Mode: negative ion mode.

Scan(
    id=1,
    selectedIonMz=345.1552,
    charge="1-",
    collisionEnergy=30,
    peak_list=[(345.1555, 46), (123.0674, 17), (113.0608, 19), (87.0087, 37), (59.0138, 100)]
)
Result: Ion formula C16H25O8-; adduct and structure open. Retention time: 1.9 min.
Peak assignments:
  345.1555: C16H25O8- (precursor)
  113.0608: C6H9O2-
  87.0087: C3H3O3-
  59.0138: C2H3O2-

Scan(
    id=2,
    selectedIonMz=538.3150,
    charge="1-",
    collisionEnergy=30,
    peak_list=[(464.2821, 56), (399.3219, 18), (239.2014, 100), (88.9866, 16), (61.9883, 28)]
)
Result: Not annotated. Retention time: 1.9 min.

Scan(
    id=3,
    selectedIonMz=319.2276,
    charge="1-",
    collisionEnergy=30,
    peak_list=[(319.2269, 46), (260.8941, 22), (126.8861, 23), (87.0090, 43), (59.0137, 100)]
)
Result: Ion formula C20H31O3-; adduct and structure open. Retention time: 1.9 min.
Peak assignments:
  319.2269: C20H31O3- (precursor)
  87.0090: C3H3O3-
  59.0137: C2H3O2-

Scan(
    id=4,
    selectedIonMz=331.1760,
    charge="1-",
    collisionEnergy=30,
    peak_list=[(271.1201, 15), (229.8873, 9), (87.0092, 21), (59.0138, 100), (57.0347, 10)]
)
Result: Ion formula C16H27O7-; adduct and structure open. Retention time: 1.9 min.
Peak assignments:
  87.0092: C3H3O3-
  59.0138: C2H3O2-
  57.0347: C3H5O-

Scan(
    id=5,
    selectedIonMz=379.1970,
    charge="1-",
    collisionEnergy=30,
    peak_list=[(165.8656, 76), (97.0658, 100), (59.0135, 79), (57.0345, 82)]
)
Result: Ion formula C17H31O9-; adduct and structure open. Retention time: 1.9 min.
Peak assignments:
  97.0658: C6H9O-
  59.0135: C2H3O2-
  57.0345: C3H5O-

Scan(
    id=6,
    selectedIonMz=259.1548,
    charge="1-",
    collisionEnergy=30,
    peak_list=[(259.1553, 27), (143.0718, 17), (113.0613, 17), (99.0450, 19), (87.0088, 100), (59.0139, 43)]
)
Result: Ion formula C13H23O5-; adduct and structure open. Retention time: 2.0 min.
Peak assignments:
  259.1553: C13H23O5- (precursor)
  143.0718: C7H11O3- (loss of C6H12O2)
  113.0613: C6H9O2- (loss of C7H14O3)
  99.0450: C5H7O2- (loss of C8H16O3)
  87.0088: C3H3O3- (loss of C10H20O2)
  59.0139: C2H3O2-

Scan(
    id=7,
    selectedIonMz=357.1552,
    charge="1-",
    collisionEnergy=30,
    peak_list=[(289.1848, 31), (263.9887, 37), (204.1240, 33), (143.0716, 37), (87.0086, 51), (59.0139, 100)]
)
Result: Ion formula C17H25O8-; adduct and structure open. Retention time: 2.0 min.
Peak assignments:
  143.0716: C7H11O3-
  87.0086: C3H3O3-
  59.0139: C2H3O2-

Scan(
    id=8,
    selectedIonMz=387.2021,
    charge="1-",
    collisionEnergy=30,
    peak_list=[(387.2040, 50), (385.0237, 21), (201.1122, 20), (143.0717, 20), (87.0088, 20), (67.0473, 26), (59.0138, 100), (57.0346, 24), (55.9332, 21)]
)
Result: Ion formula C19H31O8-; adduct and structure open. Retention time: 2.0 min.
Peak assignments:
  387.2040: C19H31O8- (precursor)
  143.0717: C7H11O3-
  87.0088: C3H3O3-
  59.0138: C2H3O2-
  57.0346: C3H5O-

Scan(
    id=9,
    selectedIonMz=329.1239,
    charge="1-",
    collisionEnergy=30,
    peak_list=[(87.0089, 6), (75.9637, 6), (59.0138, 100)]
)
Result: Ion formula C15H21O8-; adduct and structure open. Retention time: 2.0 min.
Peak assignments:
  87.0089: C3H3O3-
  59.0138: C2H3O2-

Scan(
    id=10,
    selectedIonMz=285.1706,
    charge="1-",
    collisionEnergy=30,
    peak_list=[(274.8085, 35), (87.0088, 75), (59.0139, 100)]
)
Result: Ion formula C15H25O5-; adduct and structure open. Retention time: 2.0 min.
Peak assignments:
  87.0088: C3H3O3- (loss of C12H22O2)
  59.0139: C2H3O2-

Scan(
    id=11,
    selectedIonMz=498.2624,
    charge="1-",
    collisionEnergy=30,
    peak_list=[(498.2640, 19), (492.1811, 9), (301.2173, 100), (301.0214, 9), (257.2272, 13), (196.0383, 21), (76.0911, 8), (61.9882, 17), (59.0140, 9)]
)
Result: Lipid: LPE 20:5 (C25H42NO7P, [M-H]-). Double-bond position and branching are not determined. Retention time: 2.0 min.
Peak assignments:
  498.2640: C25H41NO7P- (precursor)
  301.2173: C20H29O2- (loss of C5H12NO5P)
  257.2272: C19H29-
  196.0383: C5H11NO5P-
  59.0140: C2H3O2-

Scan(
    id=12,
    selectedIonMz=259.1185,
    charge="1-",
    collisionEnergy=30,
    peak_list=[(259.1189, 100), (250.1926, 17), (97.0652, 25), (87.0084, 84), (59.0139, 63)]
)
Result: Ion formula C12H19O6-; adduct and structure open. Retention time: 2.0 min.
Peak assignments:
  259.1189: C12H19O6- (precursor)
  97.0652: C6H9O- (loss of C6H10O5)
  87.0084: C3H3O3- (loss of C9H16O3)
  59.0139: C2H3O2-

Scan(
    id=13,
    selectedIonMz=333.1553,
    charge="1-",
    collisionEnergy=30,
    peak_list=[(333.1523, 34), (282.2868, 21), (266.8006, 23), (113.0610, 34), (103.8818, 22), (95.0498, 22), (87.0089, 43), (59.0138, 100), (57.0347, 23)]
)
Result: Ion formula C15H25O8-; adduct and structure open. Retention time: 2.0 min.
Peak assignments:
  333.1523: C15H25O8- (precursor)
  113.0610: C6H9O2-
  95.0498: C6H7O-
  87.0089: C3H3O3-
  59.0138: C2H3O2-
  57.0347: C3H5O-

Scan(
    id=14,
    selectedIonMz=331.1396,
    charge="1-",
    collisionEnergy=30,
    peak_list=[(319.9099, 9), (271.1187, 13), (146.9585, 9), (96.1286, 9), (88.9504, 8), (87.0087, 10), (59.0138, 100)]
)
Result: Ion formula C15H23O8-; adduct and structure open. Retention time: 2.0 min.
Peak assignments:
  271.1187: C13H19O6- (loss of C2H4O2)
  87.0087: C3H3O3-
  59.0138: C2H3O2-

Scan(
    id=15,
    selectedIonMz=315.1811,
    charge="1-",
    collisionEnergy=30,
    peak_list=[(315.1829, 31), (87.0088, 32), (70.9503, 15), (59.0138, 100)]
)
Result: Ion formula C16H27O6-; adduct and structure open. Retention time: 2.0 min.
Peak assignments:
  315.1829: C16H27O6- (precursor)
  87.0088: C3H3O3-
  59.0138: C2H3O2-

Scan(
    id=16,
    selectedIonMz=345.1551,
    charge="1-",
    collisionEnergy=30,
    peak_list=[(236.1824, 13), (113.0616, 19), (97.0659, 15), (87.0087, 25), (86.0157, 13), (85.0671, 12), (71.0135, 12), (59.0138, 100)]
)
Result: Ion formula C16H25O8-; adduct and structure open. Retention time: 2.0 min.
Peak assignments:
  113.0616: C6H9O2-
  97.0659: C6H9O-
  87.0087: C3H3O3-
  71.0135: C3H3O2-
  59.0138: C2H3O2-

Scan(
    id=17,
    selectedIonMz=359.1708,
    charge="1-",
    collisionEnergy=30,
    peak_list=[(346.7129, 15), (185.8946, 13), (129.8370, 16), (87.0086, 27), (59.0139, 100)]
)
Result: Ion formula C17H27O8-; adduct and structure open. Retention time: 2.0 min.
Peak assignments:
  87.0086: C3H3O3-
  59.0139: C2H3O2-

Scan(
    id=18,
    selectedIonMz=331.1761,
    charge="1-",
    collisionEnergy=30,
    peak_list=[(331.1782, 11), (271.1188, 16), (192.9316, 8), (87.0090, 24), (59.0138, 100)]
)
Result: Ion formula C16H27O7-; adduct and structure open. Retention time: 2.0 min.
Peak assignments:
  331.1782: C16H27O7- (precursor)
  271.1188: C13H19O6- (loss of C3H8O)
  87.0090: C3H3O3-
  59.0138: C2H3O2-

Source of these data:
Sample origin: Caenorhabditis elegans
Acquired on: Thermo Orbitrap ID-X Tribrid
Study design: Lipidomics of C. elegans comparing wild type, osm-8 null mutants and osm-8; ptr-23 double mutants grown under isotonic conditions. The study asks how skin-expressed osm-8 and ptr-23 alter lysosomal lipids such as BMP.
Time: day 1 adult
Method: negative mode lipidomics, C18
Medium: NGM plates with OP50, 51 mM NaCl
Material: whole worms (day 1 adults)
Genotype: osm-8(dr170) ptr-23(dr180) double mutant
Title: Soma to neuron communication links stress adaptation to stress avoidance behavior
